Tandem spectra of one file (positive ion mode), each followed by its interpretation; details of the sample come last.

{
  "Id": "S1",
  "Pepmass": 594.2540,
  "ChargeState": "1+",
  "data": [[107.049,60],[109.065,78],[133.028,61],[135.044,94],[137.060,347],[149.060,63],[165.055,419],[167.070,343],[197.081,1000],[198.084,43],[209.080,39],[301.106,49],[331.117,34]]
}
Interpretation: Likely formula C29H36O12 ([M+NH4]+, ion C29H40NO12+). Likely class: Dibenzylbutane lignans. Retention 125 s.
Fragment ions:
- 107.049 C7H7O+
- 109.065 C7H9O+
- 133.028 C8H5O2+
- 135.044 C8H7O2+
- 137.060 C8H9O2+
- 149.060 C9H9O2+
- 165.055 C9H9O3+
- 167.070 C9H11O3+
- 197.081 C10H13O4+
- 301.106 C17H17O5+

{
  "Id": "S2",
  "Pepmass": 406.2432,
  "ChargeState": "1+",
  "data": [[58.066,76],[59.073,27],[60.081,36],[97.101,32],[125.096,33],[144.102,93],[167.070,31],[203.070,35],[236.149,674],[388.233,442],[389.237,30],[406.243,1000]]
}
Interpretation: Likely formula C19H35NO8 ([M+H]+, ion C19H36NO8+). Likely class: Fatty Acyls. Retention 126 s.
Fragment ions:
- 58.066 C3H8N+
- 60.081 C3H10N+
- 97.101 C7H13+
- 125.096 C8H13O+
- 144.102 C7H14NO2+
- 167.070 C9H11O3+
- 203.070 C12H11O3+
- 236.149 C10H22NO5+ (C9H14O3 lost)
- 388.233 C19H34NO7+ (H2O lost)
- 406.243 C19H36NO8+ precursor

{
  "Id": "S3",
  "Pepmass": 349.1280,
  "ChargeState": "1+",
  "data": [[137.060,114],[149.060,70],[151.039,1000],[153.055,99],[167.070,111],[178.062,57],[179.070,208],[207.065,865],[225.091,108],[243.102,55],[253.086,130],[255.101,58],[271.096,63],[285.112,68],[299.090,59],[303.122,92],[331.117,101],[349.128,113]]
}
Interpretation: Likely formula C18H20O7 ([M+H]+, ion C18H21O7+). Retention 127 s.
Candidates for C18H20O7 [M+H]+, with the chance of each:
- 0.12 COc1cc(C(=O)C(CO)c2cc(OC)c(O)c(OC)c2)ccc1O
- 0.88 other
Fragment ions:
- 137.060 C8H9O2+
- 149.060 C9H9O2+
- 151.039 C8H7O3+ (C10H14O4 lost)
- 153.055 C8H9O3+ (C10H12O4 lost)
- 167.070 C9H11O3+ (C9H10O4 lost)
- 179.070 C10H11O3+ (C8H10O4 lost)
- 207.065 C11H11O4+ (C7H10O3 lost)
- 225.091 C15H13O2+ (C3H8O5 lost)
- 243.102 C15H15O3+ (C3H6O4 lost)
- 253.086 C16H13O3+ (C2H8O4 lost)
- 255.101 C16H15O3+ (C2H6O4 lost)
- 271.096 C16H15O4+ (C2H6O3 lost)
- 285.112 C17H17O4+ (CH2O2 + H2O lost)
- 299.090 C17H15O5+ (CH6O2 lost)
- 303.122 C17H19O5+ (CH2O2 lost)
- 331.117 C18H19O6+ (H2O lost)
- 349.128 C18H21O7+ precursor

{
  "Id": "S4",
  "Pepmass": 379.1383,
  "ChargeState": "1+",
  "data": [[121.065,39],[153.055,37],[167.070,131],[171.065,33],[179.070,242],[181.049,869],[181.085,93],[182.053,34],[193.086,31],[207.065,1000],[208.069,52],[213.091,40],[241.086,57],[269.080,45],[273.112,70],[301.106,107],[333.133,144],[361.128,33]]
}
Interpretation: Likely formula C19H22O8 ([M+H]+, ion C19H23O8+). Retention 127 s.
Candidates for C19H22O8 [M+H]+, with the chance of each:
- 0.19 COc1cc(C(=O)C(CO)c2cc(OC)c(O)c(OC)c2)cc(OC)c1O
- 0.07 COc1cc(C(=O)C(CO)Oc2c(OC)cccc2OC)cc(OC)c1O
- 0.74 other
Fragment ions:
- 167.070 C9H11O3+
- 179.070 C10H11O3+
- 181.049 C9H9O4+ (C10H14O4 lost)
- 207.065 C11H11O4+ (C8H12O4 lost)
- 213.091 C14H13O2+ (C5H10O6 lost)
- 241.086 C15H13O3+ (C4H10O5 lost)
- 269.080 C16H13O4+ (C3H10O4 lost)
- 273.112 C16H17O4+ (C3H6O4 lost)
- 301.106 C17H17O5+ (C2H6O3 lost)
- 333.133 C18H21O6+ (CH2O2 lost)

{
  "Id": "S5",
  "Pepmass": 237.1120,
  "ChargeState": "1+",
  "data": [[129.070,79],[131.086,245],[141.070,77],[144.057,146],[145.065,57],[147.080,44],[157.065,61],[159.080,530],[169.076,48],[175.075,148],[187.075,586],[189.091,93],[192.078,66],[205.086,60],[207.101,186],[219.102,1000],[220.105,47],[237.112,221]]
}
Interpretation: Likely formula C13H16O4 ([M+H]+, ion C13H17O4+). Retention 128 s.
Candidates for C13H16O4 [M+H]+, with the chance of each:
- 0.32 COc1cc(C2OCC3COCC32)ccc1O
- 0.11 COc1cc(C23COCC2COC3)ccc1O
- 0.57 other
Fragment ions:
- 129.070 C10H9+ (C3H8O4 lost)
- 131.086 C10H11+ (C3H6O4 lost)
- 141.070 C11H9+ (C2H8O4 lost)
- 144.057 C10H8O+•
- 145.065 C10H9O+ (C3H8O3 lost)
- 147.080 C10H11O+ (C3H6O3 lost)
- 157.065 C11H9O+ (C2H8O3 lost)
- 159.080 C11H11O+ (C2H6O3 lost)
- 175.075 C11H11O2+ (C2H6O2 lost)
- 187.075 C12H11O2+ (CH6O2 lost)
- 189.091 C12H13O2+ (CH4O2 lost)
- 205.086 C12H13O3+ (CH4O lost)
- 207.101 C12H15O3+ (CH2O lost)
- 219.102 C13H15O3+ (H2O lost)
- 237.112 C13H17O4+ precursor

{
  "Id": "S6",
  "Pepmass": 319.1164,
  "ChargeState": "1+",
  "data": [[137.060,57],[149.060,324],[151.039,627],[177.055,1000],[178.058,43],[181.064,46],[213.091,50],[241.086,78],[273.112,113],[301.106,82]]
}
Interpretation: Likely formula C17H18O6 ([M+H]+, ion C17H19O6+). Retention 128 s.
Candidates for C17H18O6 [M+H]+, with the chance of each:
- 0.41 COc1cc(C(=O)C(CO)c2ccc(O)c(OC)c2)ccc1O
- 0.18 Erone, COc1cc(C(=O)C(CO)Oc2ccccc2OC)ccc1O
- 0.07 COc1ccc(C(=O)C(O)Cc2ccc(O)c(OC)c2)c(O)c1
- 0.04 COc1ccc(O)c(C(=O)C(CO)c2ccc(OC)c(O)c2)c1
- 0.30 other
Fragment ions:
- 137.060 C8H9O2+ (C9H10O4 lost)
- 149.060 C9H9O2+ (C8H10O4 lost)
- 151.039 C8H7O3+ (C9H12O3 lost)
- 177.055 C10H9O3+ (C7H10O3 lost)
- 181.064 C13H9O+ (C4H10O5 lost)
- 213.091 C14H13O2+ (C3H6O4 lost)
- 241.086 C15H13O3+ (C2H6O3 lost)
- 273.112 C16H17O4+ (CH2O2 lost)
- 301.106 C17H17O5+ (H2O lost)

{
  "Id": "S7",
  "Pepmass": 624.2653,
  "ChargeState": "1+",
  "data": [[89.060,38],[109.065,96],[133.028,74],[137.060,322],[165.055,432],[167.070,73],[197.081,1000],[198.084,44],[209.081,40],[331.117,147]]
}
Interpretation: Likely formula C30H38O13 ([M+NH4]+, ion C30H42NO13+). Likely class: Dibenzylbutane lignans. Retention 129 s.
Fragment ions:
- 109.065 C7H9O+
- 133.028 C8H5O2+
- 137.060 C8H9O2+
- 165.055 C9H9O3+
- 167.070 C9H11O3+
- 197.081 C10H13O4+
- 209.081 C11H13O4+
- 331.117 C18H19O6+

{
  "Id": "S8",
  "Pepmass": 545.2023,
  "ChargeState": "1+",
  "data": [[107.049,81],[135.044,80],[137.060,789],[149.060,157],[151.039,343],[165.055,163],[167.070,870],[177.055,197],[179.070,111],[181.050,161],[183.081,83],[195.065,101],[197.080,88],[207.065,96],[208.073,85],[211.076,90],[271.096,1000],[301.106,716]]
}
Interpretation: Likely formula C28H32O11 ([M+H]+, ion C28H33O11+). Retention 131 s.
Fragment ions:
- 107.049 C7H7O+
- 135.044 C8H7O2+
- 137.060 C8H9O2+
- 149.060 C9H9O2+
- 151.039 C8H7O3+
- 165.055 C9H9O3+
- 167.070 C9H11O3+
- 177.055 C10H9O3+
- 179.070 C10H11O3+
- 181.050 C9H9O4+
- 183.081 C13H11O+
- 195.065 C10H11O4+
- 197.080 C10H13O4+
- 207.065 C11H11O4+
- 211.076 C14H11O2+
- 271.096 C16H15O4+
- 301.106 C17H17O5+

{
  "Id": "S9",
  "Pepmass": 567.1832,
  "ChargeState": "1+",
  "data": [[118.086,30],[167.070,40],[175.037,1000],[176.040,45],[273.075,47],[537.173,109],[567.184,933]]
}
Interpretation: Likely formula C28H32O11 ([M+Na]+, ion C28H32NaO11+). This ion alone may not settle the call. Retention 132 s.
Fragment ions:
- 167.070 C9H11O3+
- 175.037 C8H8NaO3+
- 273.075 C15H13O5+
- 537.173 C27H30NaO10+ (CH2O lost)
- 567.184 C28H32NaO11+ precursor

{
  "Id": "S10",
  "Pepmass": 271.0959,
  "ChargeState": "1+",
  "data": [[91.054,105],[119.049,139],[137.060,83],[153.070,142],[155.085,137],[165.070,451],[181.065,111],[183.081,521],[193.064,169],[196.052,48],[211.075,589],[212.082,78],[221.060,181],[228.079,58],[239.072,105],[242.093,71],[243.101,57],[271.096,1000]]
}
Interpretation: Composition C16H15O4+; not identified further. Possibly an in-source product of S8. Retention 133 s.
Fragment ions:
- 91.054 C7H7+ (C9H8O4 lost)
- 119.049 C8H7O+ (C8H8O3 lost)
- 137.060 C8H9O2+ (C8H6O2 lost)
- 153.070 C12H9+ (C4H6O4 lost)
- 155.085 C12H11+ (C4H4O4 lost)
- 165.070 C13H9+ (C3H6O4 lost)
- 181.065 C13H9O+ (C3H6O3 lost)
- 183.081 C13H11O+ (C3H4O3 lost)
- 193.064 C14H9O+ (C2H6O3 lost)
- 211.075 C14H11O2+ (C2H4O2 lost)
- 221.060 C15H9O2+ (CH6O2 lost)
- 239.072 C15H11O3+ (CH4O lost)
- 242.093 C15H14O3+•
- 243.101 C15H15O3+ (CO lost)
- 271.096 C16H15O4+ precursor

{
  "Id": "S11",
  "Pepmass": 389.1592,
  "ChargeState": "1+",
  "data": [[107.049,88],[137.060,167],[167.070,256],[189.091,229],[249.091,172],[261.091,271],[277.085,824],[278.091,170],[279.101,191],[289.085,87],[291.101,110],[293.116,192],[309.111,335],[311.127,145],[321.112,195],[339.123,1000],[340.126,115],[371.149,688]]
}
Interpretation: Likely formula C21H24O7 ([M+H]+, ion C21H25O7+). Retention 136 s.
Candidates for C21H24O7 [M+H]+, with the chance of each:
- 0.28 Simulanol, COc1cc(C2Oc3c(OC)cc(C=CCO)cc3C2CO)cc(OC)c1O
- 0.09 COc1cc(C2OC(OC)C3C(c4ccc(O)c(OC)c4)OCC23)ccc1O
- 0.07 COc1cc(C=CCO)cc(-c2c(OC)cc(C(O)C3CO3)cc2OC)c1O
- 0.56 other
Fragment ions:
- 107.049 C7H7O+
- 137.060 C8H9O2+
- 167.070 C9H11O3+
- 189.091 C12H13O2+
- 261.091 C18H13O2+ (C3H12O5 lost)
- 277.085 C18H13O3+ (C3H12O4 lost)
- 279.101 C18H15O3+ (C3H10O4 lost)
- 289.085 C19H13O3+ (C2H12O4 lost)
- 291.101 C19H15O3+ (C2H10O4 lost)
- 293.116 C19H17O3+ (C2H8O4 lost)
- 309.111 C19H17O4+ (C2H8O3 lost)
- 311.127 C19H19O4+ (C2H6O3 lost)
- 321.112 C20H17O4+ (CH8O3 lost)
- 339.123 C20H19O5+ (CH6O2 lost)
- 371.149 C21H23O6+ (H2O lost)

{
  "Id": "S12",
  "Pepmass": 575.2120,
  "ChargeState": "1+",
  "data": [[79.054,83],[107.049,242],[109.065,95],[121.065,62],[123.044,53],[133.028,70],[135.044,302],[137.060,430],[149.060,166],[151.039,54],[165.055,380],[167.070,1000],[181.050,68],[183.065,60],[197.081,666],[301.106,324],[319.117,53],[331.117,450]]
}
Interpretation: Likely formula C29H34O12 ([M+H]+, ion C29H35O12+). Retention 136 s.
Fragment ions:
- 79.054 C6H7+
- 107.049 C7H7O+
- 109.065 C7H9O+
- 121.065 C8H9O+
- 123.044 C7H7O2+
- 133.028 C8H5O2+
- 135.044 C8H7O2+
- 137.060 C8H9O2+
- 149.060 C9H9O2+
- 151.039 C8H7O3+
- 165.055 C9H9O3+
- 167.070 C9H11O3+
- 181.050 C9H9O4+
- 183.065 C9H11O4+
- 197.081 C10H13O4+
- 301.106 C17H17O5+
- 319.117 C17H19O6+
- 331.117 C18H19O6+

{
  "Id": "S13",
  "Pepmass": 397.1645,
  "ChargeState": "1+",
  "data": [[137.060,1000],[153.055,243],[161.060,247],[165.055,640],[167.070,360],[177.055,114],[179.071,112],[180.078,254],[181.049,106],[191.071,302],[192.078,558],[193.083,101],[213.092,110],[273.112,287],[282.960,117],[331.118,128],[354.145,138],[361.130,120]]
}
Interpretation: Best ion formula, uncertain: C23H25O6+. Retention 137 s.
Fragment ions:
- 137.060 C8H9O2+
- 153.055 C8H9O3+
- 161.060 C10H9O2+
- 165.055 C9H9O3+
- 167.070 C9H11O3+
- 177.055 C10H9O3+
- 179.071 C10H11O3+
- 180.078 C10H12O3+•
- 181.049 C9H9O4+
- 191.071 C11H11O3+
- 192.078 C11H12O3+•
- 213.092 C14H13O2+ (C9H12O4 lost)
- 273.112 C16H17O4+ (C7H8O2 lost)
- 331.118 C18H19O6+ (C5H6 lost)
- 354.145 C21H22O5+•

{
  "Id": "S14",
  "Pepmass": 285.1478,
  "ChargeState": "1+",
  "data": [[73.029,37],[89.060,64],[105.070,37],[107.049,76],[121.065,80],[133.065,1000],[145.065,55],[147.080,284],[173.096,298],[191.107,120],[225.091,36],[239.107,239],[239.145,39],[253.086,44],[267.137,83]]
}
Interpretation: Composition C18H21O3+; not identified further. Retention 138 s.
Fragment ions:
- 107.049 C7H7O+ (C11H14O2 lost)
- 121.065 C8H9O+ (C10H12O2 lost)
- 133.065 C9H9O+ (C9H12O2 lost)
- 145.065 C10H9O+ (C8H12O2 lost)
- 147.080 C10H11O+ (C8H10O2 lost)
- 173.096 C12H13O+ (C6H8O2 lost)
- 191.107 C12H15O2+ (C6H6O lost)
- 239.107 C16H15O2+ (C2H6O lost)
- 267.137 C18H19O2+ (H2O lost)

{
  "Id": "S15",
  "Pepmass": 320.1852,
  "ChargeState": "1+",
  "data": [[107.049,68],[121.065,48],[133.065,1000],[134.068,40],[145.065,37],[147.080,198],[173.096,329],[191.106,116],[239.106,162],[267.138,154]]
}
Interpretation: Likely formula C18H22O4 ([M+NH4]+, ion C18H26NO4+). Retention 138 s.
Candidates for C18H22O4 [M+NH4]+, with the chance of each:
- 0.30 Enterodiol, OCC(Cc1cccc(O)c1)C(CO)Cc1cccc(O)c1
- 0.04 1,6-bis(4-hydroxyphenyl)hexane-1,6-diol, Oc1ccc(C(O)CCCCC(O)c2ccc(O)cc2)cc1
- 0.66 other
Fragment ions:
- 107.049 C7H7O+
- 121.065 C8H9O+ (C10H17NO3 lost)
- 133.065 C9H9O+ (C9H17NO3 lost)
- 147.080 C10H11O+ (C8H15NO3 lost)
- 173.096 C12H13O+ (C6H13NO3 lost)
- 191.106 C12H15O2+ (C6H11NO2 lost)
- 239.106 C16H15O2+ (C2H11NO2 lost)
- 267.138 C18H19O2+ (2 H2O + NH3 lost)

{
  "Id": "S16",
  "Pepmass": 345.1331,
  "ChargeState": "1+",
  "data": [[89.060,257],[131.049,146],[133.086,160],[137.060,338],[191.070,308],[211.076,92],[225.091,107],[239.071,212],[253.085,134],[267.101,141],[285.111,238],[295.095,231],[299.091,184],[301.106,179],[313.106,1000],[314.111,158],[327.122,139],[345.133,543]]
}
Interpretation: Composition C19H21O6+; not identified further. Retention 140 s.
Fragment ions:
- 89.060 C4H9O2+
- 131.049 C9H7O+
- 133.086 C6H13O3+
- 137.060 C8H9O2+
- 191.070 C11H11O3+ (C8H10O3 lost)
- 211.076 C14H11O2+ (C5H10O4 lost)
- 225.091 C15H13O2+ (C4H8O4 lost)
- 239.071 C15H11O3+ (C4H10O3 lost)
- 253.085 C16H13O3+ (C3H8O3 lost)
- 267.101 C17H15O3+ (C2H6O3 lost)
- 285.111 C17H17O4+ (C2H4O2 lost)
- 295.095 C18H15O4+ (CH6O2 lost)
- 299.091 C17H15O5+ (C2H6O lost)
- 301.106 C17H17O5+ (C2H4O lost)
- 313.106 C18H17O5+ (CH4O lost)
- 327.122 C19H19O5+ (H2O lost)
- 345.133 C19H21O6+ precursor

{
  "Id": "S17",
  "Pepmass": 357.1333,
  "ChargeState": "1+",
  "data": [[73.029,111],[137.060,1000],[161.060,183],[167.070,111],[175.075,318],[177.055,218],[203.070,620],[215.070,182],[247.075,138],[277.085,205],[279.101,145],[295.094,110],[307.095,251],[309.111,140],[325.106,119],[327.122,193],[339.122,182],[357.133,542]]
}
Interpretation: Composition C20H21O6+; not identified further. Retention 140 s.
Fragment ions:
- 73.029 C3H5O2+
- 137.060 C8H9O2+
- 161.060 C10H9O2+ (C10H12O4 lost)
- 167.070 C9H11O3+ (C11H10O3 lost)
- 175.075 C11H11O2+ (C9H10O4 lost)
- 177.055 C10H9O3+ (C10H12O3 lost)
- 203.070 C12H11O3+ (C8H10O3 lost)
- 215.070 C13H11O3+ (C7H10O3 lost)
- 247.075 C17H11O2+ (C3H10O4 lost)
- 277.085 C18H13O3+ (C2H8O3 lost)
- 279.101 C18H15O3+ (C2H6O3 lost)
- 307.095 C19H15O4+ (CH6O2 lost)
- 309.111 C19H17O4+ (CH4O2 lost)
- 325.106 C19H17O5+ (CH4O lost)
- 327.122 C19H19O5+ (CH2O lost)
- 339.122 C20H19O5+ (H2O lost)
- 357.133 C20H21O6+ precursor

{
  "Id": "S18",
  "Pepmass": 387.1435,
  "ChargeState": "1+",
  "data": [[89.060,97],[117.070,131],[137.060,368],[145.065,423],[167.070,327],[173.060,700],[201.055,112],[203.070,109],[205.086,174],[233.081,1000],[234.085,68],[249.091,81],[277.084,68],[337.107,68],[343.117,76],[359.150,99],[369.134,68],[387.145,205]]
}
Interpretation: Composition C21H23O7+; not identified further. Retention 142 s.
Fragment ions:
- 89.060 C4H9O2+
- 117.070 C9H9+
- 137.060 C8H9O2+
- 145.065 C10H9O+
- 167.070 C9H11O3+
- 173.060 C11H9O2+
- 201.055 C12H9O3+ (C9H14O4 lost)
- 203.070 C12H11O3+ (C9H12O4 lost)
- 205.086 C12H13O3+ (C9H10O4 lost)
- 233.081 C13H13O4+ (C8H10O3 lost)
- 249.091 C17H13O2+ (C4H10O5 lost)
- 277.084 C18H13O3+ (C3H10O4 lost)
- 337.107 C20H17O5+ (CH6O2 lost)
- 343.117 C19H19O6+ (C2H4O lost)
- 359.150 C20H23O6+ (CO lost)
- 369.134 C21H21O6+ (H2O lost)
- 387.145 C21H23O7+ precursor

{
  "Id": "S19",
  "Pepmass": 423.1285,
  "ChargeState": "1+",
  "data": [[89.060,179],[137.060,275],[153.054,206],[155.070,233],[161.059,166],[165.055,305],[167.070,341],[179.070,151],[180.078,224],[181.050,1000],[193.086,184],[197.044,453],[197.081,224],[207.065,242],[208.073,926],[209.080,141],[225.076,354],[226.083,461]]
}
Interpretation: Likely formula C20H22O10 ([M+H]+, ion C20H23O10+). Retention 143 s.
Candidates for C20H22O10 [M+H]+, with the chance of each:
- 0.47 COc1cc(C(=O)C(CO)Oc2c(OC)cc(C(=O)O)cc2OC)cc(OC)c1O
- 0.53 other
Fragment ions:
- 89.060 C4H9O2+
- 137.060 C8H9O2+
- 153.054 C8H9O3+
- 155.070 C8H11O3+
- 161.059 C10H9O2+
- 165.055 C9H9O3+
- 167.070 C9H11O3+
- 179.070 C10H11O3+
- 180.078 C10H12O3+•
- 181.050 C9H9O4+
- 193.086 C11H13O3+
- 197.044 C9H9O5+
- 197.081 C10H13O4+
- 207.065 C11H11O4+
- 208.073 C11H12O4+•
- 209.080 C11H13O4+
- 225.076 C11H13O5+ (C9H10O5 lost)
- 226.083 C11H14O5+•

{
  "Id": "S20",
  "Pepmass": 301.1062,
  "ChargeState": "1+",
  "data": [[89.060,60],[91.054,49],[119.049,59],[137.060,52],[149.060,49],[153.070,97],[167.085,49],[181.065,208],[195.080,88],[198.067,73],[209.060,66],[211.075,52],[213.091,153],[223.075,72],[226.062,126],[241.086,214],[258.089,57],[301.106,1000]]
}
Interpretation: Likely formula C17H16O5 ([M+H]+, ion C17H17O5+). Retention 146 s.
Fragment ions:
- 91.054 C7H7+
- 119.049 C8H7O+ (C9H10O4 lost)
- 137.060 C8H9O2+ (C9H8O3 lost)
- 149.060 C9H9O2+ (C8H8O3 lost)
- 153.070 C12H9+ (C5H8O5 lost)
- 167.085 C13H11+ (C4H6O5 lost)
- 181.065 C13H9O+ (C4H8O4 lost)
- 195.080 C14H11O+ (C3H6O4 lost)
- 198.067 C13H10O2+•
- 209.060 C14H9O2+ (C3H8O3 lost)
- 211.075 C14H11O2+ (C3H6O3 lost)
- 213.091 C14H13O2+ (C3H4O3 lost)
- 223.075 C15H11O2+ (C2H6O3 lost)
- 226.062 C14H10O3+•
- 241.086 C15H13O3+ (C2H4O2 lost)
- 258.089 C15H14O4+•
- 301.106 C17H17O5+ precursor

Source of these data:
Source given for the study: environmental samples
MS platform: Q Exactive
Preparation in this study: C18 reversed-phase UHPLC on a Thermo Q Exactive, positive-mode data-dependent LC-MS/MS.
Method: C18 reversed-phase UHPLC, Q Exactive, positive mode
Dataset: EMP 500 Metabolomics
